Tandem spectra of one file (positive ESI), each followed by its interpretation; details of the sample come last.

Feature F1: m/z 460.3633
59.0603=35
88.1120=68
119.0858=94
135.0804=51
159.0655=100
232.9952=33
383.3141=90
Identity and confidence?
The ion is C25H50NO6+. Estimated probability 0.96. RT = 960 s CE 30.
Annotated peaks: 119.0858 = C9H11+ | 135.0804 = C9H11O+ | 159.0655 = C7H11O4+ | 383.3141 = C23H43O4+

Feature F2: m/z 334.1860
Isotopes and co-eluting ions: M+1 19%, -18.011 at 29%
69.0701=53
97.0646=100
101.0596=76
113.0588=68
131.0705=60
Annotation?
The ion is C15H28NO7+. Estimated probability 0.91. RT = 955 s CE 30.
Annotated peaks: 69.0701 = C5H9+ | 97.0646 = C6H9O+ | 101.0596 = C5H9O2+ | 113.0588 = C6H9O2+ | 131.0705 = C6H11O3+

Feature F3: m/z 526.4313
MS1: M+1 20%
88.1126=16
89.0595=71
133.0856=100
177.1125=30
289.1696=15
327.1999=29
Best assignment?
Ion C27H60NO8+, likely [M+NH4]+ of C27H56O8; structure open. Class: Organooxygen compounds. Estimated probability 0.97. RT = 958 s CE 30.
Annotated peaks: 327.1999 = C14H31O8+
Structure candidates for C27H56O8 [M+NH4]+, most likely first: CCCCCCCCCCCCCOCCOCCOCCOCCOCCOCCOCCO 0.19 | CCCCCCCCCCCC(C)OCCOCCOCCOCCOCCOCCOCCO (in silico) 0.10 | none of these 0.71

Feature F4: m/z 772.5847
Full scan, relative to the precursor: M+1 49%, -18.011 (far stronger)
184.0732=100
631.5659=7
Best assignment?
The ion is C43H83NO8P+. Class: Glycerophospholipids. Estimated probability 1.00. RT = 952 s CE 30.
Annotated peaks: 184.0732 = C5H15NO4P+ | 631.5659 = C41H75O4+

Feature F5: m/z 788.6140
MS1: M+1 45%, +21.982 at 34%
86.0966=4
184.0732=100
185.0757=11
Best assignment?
Lipid: PC 36:1 (C44H86NO8P, [M+H]+). RT = 950 s CE 30.
Annotated peaks: 86.0966 = C5H12N+ | 184.0732 = C5H15NO4P+

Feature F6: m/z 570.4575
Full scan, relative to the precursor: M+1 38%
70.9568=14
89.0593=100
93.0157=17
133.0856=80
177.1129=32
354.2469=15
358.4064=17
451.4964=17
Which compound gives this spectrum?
Ion C29H64NO9+, likely [M+NH4]+ of C29H60O9; structure open. Class: Organooxygen compounds. Estimated probability 0.91. RT = 954 s CE 30.
Annotated peaks: 89.0593 = C4H9O2+ | 133.0856 = C6H13O3+ | 177.1129 = C8H17O4+
Structure candidates for C29H60O9 [M+NH4]+, most likely first: CCCCCCCCCCCC(C)OCCOCCOCCOCCOCCOCCOCCOCCO 0.26 | CCCCCCCCCCCCCOCCOCCOCCOCCOCCOCCOCCOCCO 0.14 | CCCCCCCCCCC(CC)OCCOCCOCCOCCOCCOCCOCCOCCO (in silico) 0.04 | CCCCCCC(CCCCCC)OCCOCCOCCOCCOCCOCCOCCOCCO (in silico) 0.03 | none of these 0.53

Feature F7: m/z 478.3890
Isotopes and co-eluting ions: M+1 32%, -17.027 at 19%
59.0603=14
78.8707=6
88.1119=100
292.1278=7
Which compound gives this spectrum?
The ion is C29H52NO4+. Estimated probability 0.92. RT = 955 s CE 30.
Annotated peaks: 88.1119 = C5H14N+

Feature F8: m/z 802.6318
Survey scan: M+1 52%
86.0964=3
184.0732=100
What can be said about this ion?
[M+H]+ of PC 37:1, C45H88NO8P. Estimated probability 1.00. RT = 953 s CE 30.
Annotated peaks: 184.0732 = C5H15NO4P+

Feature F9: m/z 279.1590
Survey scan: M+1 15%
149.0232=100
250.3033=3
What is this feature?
The ion is C16H23O4+. Class: Benzene and substituted derivatives. Estimated probability 0.97. RT = 955 s CE 30.
Annotated peaks: 149.0232 = C8H5O3+
Structure candidates for C16H22O4 [M+H]+, most likely first: Dibutyl phthalate, CCCCOC(=O)c1ccccc1C(=O)OCCCC 0.17 | Diisobutyl phthalate, CC(C)COC(=O)c1ccccc1C(=O)OCC(C)C 0.06 | Octyl hydrogen phthalate, CCCCCCCCOC(=O)c1ccccc1C(=O)O 0.06 | none of these 0.71

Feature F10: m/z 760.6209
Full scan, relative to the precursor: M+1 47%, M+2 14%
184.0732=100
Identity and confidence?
Lipid: PC O-35:1 (C43H86NO7P, [M+H]+). Only the total of carbons and double bonds is known. RT = 956 s CE 30.
Annotated peaks: 184.0732 = C5H15NO4P+

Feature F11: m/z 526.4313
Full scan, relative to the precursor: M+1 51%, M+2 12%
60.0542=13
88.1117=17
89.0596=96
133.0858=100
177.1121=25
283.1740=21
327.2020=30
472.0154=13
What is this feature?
Ion C27H60NO8+, likely [M+NH4]+ of C27H56O8; structure open. Class: Organooxygen compounds. Estimated probability 0.97. RT = 952 s CE 30.
Annotated peaks: 283.1740 = C12H27O7+
Structure candidates for C27H56O8 [M+NH4]+, most likely first: CCCCCCCCCCCCCOCCOCCOCCOCCOCCOCCOCCO 0.19 | CCCCCCCCCCCC(C)OCCOCCOCCOCCOCCOCCOCCO (in silico) 0.10 | none of these 0.71

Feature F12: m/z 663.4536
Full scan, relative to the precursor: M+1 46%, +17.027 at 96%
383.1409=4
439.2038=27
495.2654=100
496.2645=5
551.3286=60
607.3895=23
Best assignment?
Neutral formula C42H63O4P ([M+H]+); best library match Tris(2,4-di-tert-butylphenyl)phosphate, SMILES CC(C)(C)c1ccc(OP(=O)(Oc2ccc(C(C)(C)C)cc2C(C)(C)C)Oc2ccc(C(C)(C)C)cc2C(C)(C)C)c(C(C)(C)C)c1. Class: Organic acids and derivatives > Organic phosphoric acids and derivatives. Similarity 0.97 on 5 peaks. RT = 957 s CE 30.
Annotated peaks: 383.1409 = C22H24O4P+ | 439.2038 = C26H32O4P+ | 495.2654 = C30H40O4P+ | 551.3286 = C34H48O4P+ | 607.3895 = C38H56O4P+

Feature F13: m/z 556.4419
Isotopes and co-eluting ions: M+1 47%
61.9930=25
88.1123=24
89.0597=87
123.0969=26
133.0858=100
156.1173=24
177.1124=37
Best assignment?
The ion is C28H62NO9+. Class: Organooxygen compounds. Estimated probability 0.99. RT = 956 s CE 30.
Annotated peaks: 89.0597 = C4H9O2+ | 133.0858 = C6H13O3+ | 177.1124 = C8H17O4+

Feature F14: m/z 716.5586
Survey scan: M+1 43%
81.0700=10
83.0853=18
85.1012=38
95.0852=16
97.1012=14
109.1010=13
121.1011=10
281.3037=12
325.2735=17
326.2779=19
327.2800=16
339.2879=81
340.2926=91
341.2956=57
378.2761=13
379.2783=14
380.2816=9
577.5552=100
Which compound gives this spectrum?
The ion is C40H79NO7P+. Class: Glycerophospholipids. Estimated probability 0.99. RT = 952 s CE 30.
Annotated peaks: 81.0700 = C6H9+ | 83.0853 = C6H11+ | 85.1012 = C6H13+ | 95.0852 = C7H11+ | 97.1012 = C7H13+ | 109.1010 = C8H13+ | 121.1011 = C9H13+ | 325.2735 = C20H37O3+ | 339.2879 = C21H39O3+ | 378.2761 = C19H41NO4P+ | 577.5552 = C38H73O3+

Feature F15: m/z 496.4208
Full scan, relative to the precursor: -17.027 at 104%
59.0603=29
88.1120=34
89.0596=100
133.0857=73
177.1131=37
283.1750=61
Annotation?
The ion is C26H58NO7+. Estimated probability 0.92. RT = 959 s CE 30.
Annotated peaks: 283.1750 = C12H27O7+

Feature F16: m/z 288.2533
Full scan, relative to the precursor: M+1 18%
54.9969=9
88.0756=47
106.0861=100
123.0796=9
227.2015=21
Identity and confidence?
[M+H]+ of C16H33NO3: Lauryl diethanolamide, CCCCCCCCCCCC(=O)N(CCO)CCO, or an isomer much like it. Class: Fatty Acyls. Estimated probability 0.99. RT = 960 s CE 30.
Annotated peaks: 88.0756 = C4H10NO+ | 106.0861 = C4H12NO2+ | 123.0796 = C8H11O+
Structure candidates for C16H33NO3 [M+H]+, most likely first: Lauryl diethanolamide, CCCCCCCCCCCC(=O)N(CCO)CCO 0.16 | none of these 0.84

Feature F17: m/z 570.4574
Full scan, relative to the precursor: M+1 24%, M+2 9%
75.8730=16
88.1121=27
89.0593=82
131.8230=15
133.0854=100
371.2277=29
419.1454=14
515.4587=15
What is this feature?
The ion is C29H64NO9+. Estimated probability 0.97. RT = 960 s CE 30.
Annotated peaks: 89.0593 = C4H9O2+ | 133.0854 = C6H13O3+ | 371.2277 = C16H35O9+

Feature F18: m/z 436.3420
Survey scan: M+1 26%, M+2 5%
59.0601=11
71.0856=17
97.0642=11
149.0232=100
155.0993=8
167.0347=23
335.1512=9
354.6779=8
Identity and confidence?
Ion C26H46NO4+, likely [M+NH4]+ of C26H42O4; structure open. Class: Benzene and substituted derivatives. Estimated probability 0.93. RT = 955 s CE 30.
Annotated peaks: 71.0856 = C5H11+ | 97.0642 = C6H9O+ | 149.0232 = C8H5O3+

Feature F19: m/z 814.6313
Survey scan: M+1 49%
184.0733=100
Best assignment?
Ion C46H89NO8P+, likely [M+H]+ of C46H88NO8P; structure open. Estimated probability 1.00. RT = 959 s CE 30.
Annotated peaks: 184.0733 = C5H15NO4P+

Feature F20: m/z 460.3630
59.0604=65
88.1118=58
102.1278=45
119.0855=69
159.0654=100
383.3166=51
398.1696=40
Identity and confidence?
The ion is C25H50NO6+. Estimated probability 0.96. RT = 954 s CE 30.
Annotated peaks: 119.0855 = C9H11+ | 159.0654 = C7H11O4+

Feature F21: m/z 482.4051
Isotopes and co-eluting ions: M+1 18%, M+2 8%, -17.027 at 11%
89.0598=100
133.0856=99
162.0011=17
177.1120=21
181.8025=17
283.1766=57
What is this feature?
Ion C25H56NO7+, likely [M+NH4]+ of C25H52O7; structure open. Class: Organooxygen compounds. Estimated probability 0.92. RT = 958 s CE 30.
Structure candidates for C25H52O7 [M+NH4]+, most likely first: CCCCCCCCCCCCCOCCOCCOCCOCCOCCOCCO 0.28 | CCCCCCCCCCCC(C)OCCOCCOCCOCCOCCOCCO (in silico) 0.06 | none of these 0.66

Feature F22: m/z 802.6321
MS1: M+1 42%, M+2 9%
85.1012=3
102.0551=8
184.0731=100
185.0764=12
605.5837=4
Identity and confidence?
phosphatidylcholine; PC 37:1; C45H88NO8P; [M+H]+. Only the total of carbons and double bonds is known. RT = 959 s CE 30.
Annotated peaks: 102.0551 = C4H8NO2+ | 184.0731 = C5H15NO4P+

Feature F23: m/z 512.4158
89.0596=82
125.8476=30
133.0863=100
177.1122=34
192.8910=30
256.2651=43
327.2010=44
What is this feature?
Ion C26H58NO8+, likely [M+NH4]+ of C26H54O8; structure open. Class: Organooxygen compounds. Estimated probability 0.93. RT = 953 s CE 30.
Annotated peaks: 89.0596 = C4H9O2+ | 133.0863 = C6H13O3+ | 177.1122 = C8H17O4+ | 327.2010 = C14H31O8+
Structure candidates for C26H54O8 [M+NH4]+, most likely first: Dodecylheptaglycol, CCCCCCCCCCCCOCCOCCOCCOCCOCCOCCOCCO 0.30 | CCCCCCCCCCC(C)OCCOCCOCCOCCOCCOCCOCCO (in silico) 0.05 | none of these 0.65

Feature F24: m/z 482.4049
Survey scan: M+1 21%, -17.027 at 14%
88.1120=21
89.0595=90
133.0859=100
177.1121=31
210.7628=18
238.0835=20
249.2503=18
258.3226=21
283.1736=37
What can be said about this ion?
The ion is C25H56NO7+. Estimated probability 0.98. RT = 952 s CE 30.

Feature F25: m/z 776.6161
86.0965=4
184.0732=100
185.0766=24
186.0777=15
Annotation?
Ion C43H87NO8P+, likely [M+H]+ of C43H86NO8P; structure open. Class: Glycerophospholipids. Estimated probability 1.00. RT = 958 s CE 30.
Annotated peaks: 184.0732 = C5H15NO4P+

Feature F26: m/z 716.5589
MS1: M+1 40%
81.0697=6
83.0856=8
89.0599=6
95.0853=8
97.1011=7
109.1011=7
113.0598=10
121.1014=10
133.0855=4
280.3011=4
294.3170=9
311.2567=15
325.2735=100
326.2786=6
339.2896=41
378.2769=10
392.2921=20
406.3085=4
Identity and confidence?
The ion is C40H79NO7P+. Class: Glycerophospholipids. Estimated probability 0.99. RT = 958 s CE 30.
Annotated peaks: 81.0697 = C6H9+ | 83.0856 = C6H11+ | 95.0853 = C7H11+ | 97.1011 = C7H13+ | 109.1011 = C8H13+ | 113.0598 = C6H9O2+ | 121.1014 = C9H13+ | 311.2567 = C19H35O3+ | 325.2735 = C20H37O3+ | 339.2896 = C21H39O3+ | 378.2769 = C19H41NO4P+ | 392.2921 = C20H43NO4P+ | 406.3085 = C21H45NO4P+

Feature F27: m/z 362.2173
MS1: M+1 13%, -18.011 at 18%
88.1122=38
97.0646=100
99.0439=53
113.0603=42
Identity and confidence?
The ion is C17H32NO7+. Estimated probability 0.93. RT = 952 s CE 30.
Annotated peaks: 97.0646 = C6H9O+ | 99.0439 = C5H7O2+ | 113.0603 = C6H9O2+

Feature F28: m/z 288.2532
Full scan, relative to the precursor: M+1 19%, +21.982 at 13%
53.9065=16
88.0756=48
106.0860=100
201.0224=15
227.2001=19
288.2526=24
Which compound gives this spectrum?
[M+H]+ of C16H33NO3: Lauryl diethanolamide, CCCCCCCCCCCC(=O)N(CCO)CCO, or an isomer much like it. Class: Fatty Acyls. Estimated probability 0.98. RT = 954 s CE 30.
Annotated peaks: 88.0756 = C4H10NO+ | 106.0860 = C4H12NO2+ | 227.2001 = C14H27O2+ | 288.2526 = C16H34NO3+ precursor
Structure candidates for C16H33NO3 [M+H]+, most likely first: Lauryl diethanolamide, CCCCCCCCCCCC(=O)N(CCO)CCO 0.16 | none of these 0.84

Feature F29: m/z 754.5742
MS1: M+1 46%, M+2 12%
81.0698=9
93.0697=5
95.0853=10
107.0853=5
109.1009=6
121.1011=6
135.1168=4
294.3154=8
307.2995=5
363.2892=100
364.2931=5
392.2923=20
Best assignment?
The ion is C43H81NO7P+. Class: Glycerophospholipids. Estimated probability 1.00. RT = 955 s CE 30.
Annotated peaks: 81.0698 = C6H9+ | 93.0697 = C7H9+ | 95.0853 = C7H11+ | 107.0853 = C8H11+ | 109.1009 = C8H13+ | 121.1011 = C9H13+ | 294.3154 = C20H40N+ | 307.2995 = C21H39O+ | 363.2892 = C23H39O3+ | 392.2923 = C20H43NO4P+

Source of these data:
Source: Caenorhabditis elegans
MS platform: Thermo Orbitrap ID-X Tribrid
Study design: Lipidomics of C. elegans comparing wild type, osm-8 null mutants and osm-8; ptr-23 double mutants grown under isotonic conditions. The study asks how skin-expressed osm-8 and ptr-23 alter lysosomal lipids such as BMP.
Time: day 1 adult
Material: whole worms (day 1 adults)
Medium: NGM plates with OP50, 51 mM NaCl
Genotype: osm-8(dr170) mutant
Method: positive mode lipidomics, C18
Study: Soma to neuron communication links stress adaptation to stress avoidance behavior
